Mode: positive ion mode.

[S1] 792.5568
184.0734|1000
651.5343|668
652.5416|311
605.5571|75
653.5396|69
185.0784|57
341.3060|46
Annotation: The ion is C45H79NO8P+. Likely class: Glycerophospholipids. Elutes at 9.9 min.
Assigned peaks: 341.3060 = C21H41O3+

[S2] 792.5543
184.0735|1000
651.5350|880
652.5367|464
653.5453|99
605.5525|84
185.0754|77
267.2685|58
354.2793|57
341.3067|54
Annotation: The ion is C45H79NO8P+. Likely class: Glycerophospholipids. Elutes at 9.9 min.
Assigned peaks: 605.5525 = C39H73O4+ | 354.2793 = C24H36NO+ | 341.3067 = C21H41O3+ | 267.2685 = C18H35O+

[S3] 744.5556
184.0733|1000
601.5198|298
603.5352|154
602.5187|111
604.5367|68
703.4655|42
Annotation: The ion is C41H79NO8P+. Likely class: Glycerophospholipids. Elutes at 9.9 min.
Assigned peaks: 603.5352 = C39H71O4+ | 601.5198 = C39H69O4+

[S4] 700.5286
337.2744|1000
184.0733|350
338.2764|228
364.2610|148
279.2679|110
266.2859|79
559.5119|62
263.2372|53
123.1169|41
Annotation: The ion is C39H75NO7P+. Elutes at 10.0 min.
Assigned peaks: 559.5119 = C37H67O3+ | 364.2610 = C18H39NO4P+ | 337.2744 = C21H37O3+ | 266.2859 = C18H36N+ | 263.2372 = C18H31O+ | 123.1169 = C9H15+

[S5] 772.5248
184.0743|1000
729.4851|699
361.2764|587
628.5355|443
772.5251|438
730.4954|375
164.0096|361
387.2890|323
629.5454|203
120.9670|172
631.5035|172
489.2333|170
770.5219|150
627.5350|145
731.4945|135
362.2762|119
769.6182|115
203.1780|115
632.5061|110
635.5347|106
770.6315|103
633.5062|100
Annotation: The ion is C43H76NNaO7P+. Another ion of the same compound would help confirm this. Elutes at 10.1 min.
Assigned peaks: 772.5251 = precursor | 730.4954 = C41H72NaO7P+• | 729.4851 = C41H71NaO7P+ | 632.5061 = C42H66NO3+ | 387.2890 = C23H40NaO3+ | 164.0096 = C2H8NNaO4P+

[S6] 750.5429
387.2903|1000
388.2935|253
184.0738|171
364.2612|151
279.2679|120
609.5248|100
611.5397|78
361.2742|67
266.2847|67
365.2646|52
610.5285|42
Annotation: The ion is C43H77NO7P+. Elutes at 10.1 min.
Assigned peaks: 611.5397 = C41H71O3+ | 387.2903 = C25H39O3+ | 364.2612 = C18H39NO4P+ | 361.2742 = C23H37O3+ | 266.2847 = C18H36N+

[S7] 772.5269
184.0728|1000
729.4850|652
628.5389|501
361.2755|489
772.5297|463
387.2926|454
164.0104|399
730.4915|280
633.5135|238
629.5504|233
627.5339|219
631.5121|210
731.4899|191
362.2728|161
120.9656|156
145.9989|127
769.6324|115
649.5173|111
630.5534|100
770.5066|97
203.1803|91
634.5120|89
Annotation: The ion is C43H76NNaO7P+. Another ion of the same compound would help confirm this. Elutes at 10.1 min.
Assigned peaks: 772.5297 = precursor | 730.4915 = C41H72NaO7P+• | 729.4850 = C41H71NaO7P+ | 631.5121 = C39H70NO3P+• | 627.5339 = C39H72NaO4+ | 387.2926 = C28H37N+• | 361.2755 = C23H37O3+ | 203.1803 = C15H23+ | 145.9989 = C2H6NNaO3P+

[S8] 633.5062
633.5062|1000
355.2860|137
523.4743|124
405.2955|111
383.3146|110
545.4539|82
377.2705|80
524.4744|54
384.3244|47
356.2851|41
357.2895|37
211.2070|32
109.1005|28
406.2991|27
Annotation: C37H70NaO6+; most likely C37H70O6 as [M+Na]+. No structure assigned. Elutes at 10.2 min.
Assigned peaks: 633.5062 = precursor | 545.4539 = C33H62NaO4+ | 523.4743 = C33H63O4+ | 383.3146 = C21H44NaO4+ | 355.2860 = C21H39O4+ | 211.2070 = C14H27O+

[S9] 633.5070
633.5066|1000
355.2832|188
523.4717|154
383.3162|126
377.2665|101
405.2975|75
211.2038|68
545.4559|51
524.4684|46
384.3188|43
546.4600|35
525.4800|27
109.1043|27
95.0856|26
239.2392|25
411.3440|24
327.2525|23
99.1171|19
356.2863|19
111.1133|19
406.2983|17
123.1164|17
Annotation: C37H70NaO6+; most likely C37H70O6 as [M+Na]+. No structure assigned. Likely class: Glycerolipids. Elutes at 10.4 min.
Assigned peaks: 633.5066 = precursor | 545.4559 = C33H62NaO4+ | 523.4717 = C31H64NaO4+ | 405.2975 = C23H42NaO4+ | 383.3162 = C23H43O4+ | 377.2665 = C21H38NaO4+ | 355.2832 = C19H40NaO4+ | 327.2525 = C17H36NaO4+ | 123.1164 = C9H15+ | 99.1171 = C7H15+ | 95.0856 = C7H11+

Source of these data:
Source given for the study: food metagenome
Instrument: maXis
Preparation in this study: Ethanol extraction; C18 reversed-phase UHPLC; Bruker maXis Impact QTOF, positive polarity, LC-MS and LC-MS/MS.
Method: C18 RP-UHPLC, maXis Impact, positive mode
Extract: ethanol
Material: food
Setting: New York food
Data set: UrbanizationGradient Foods
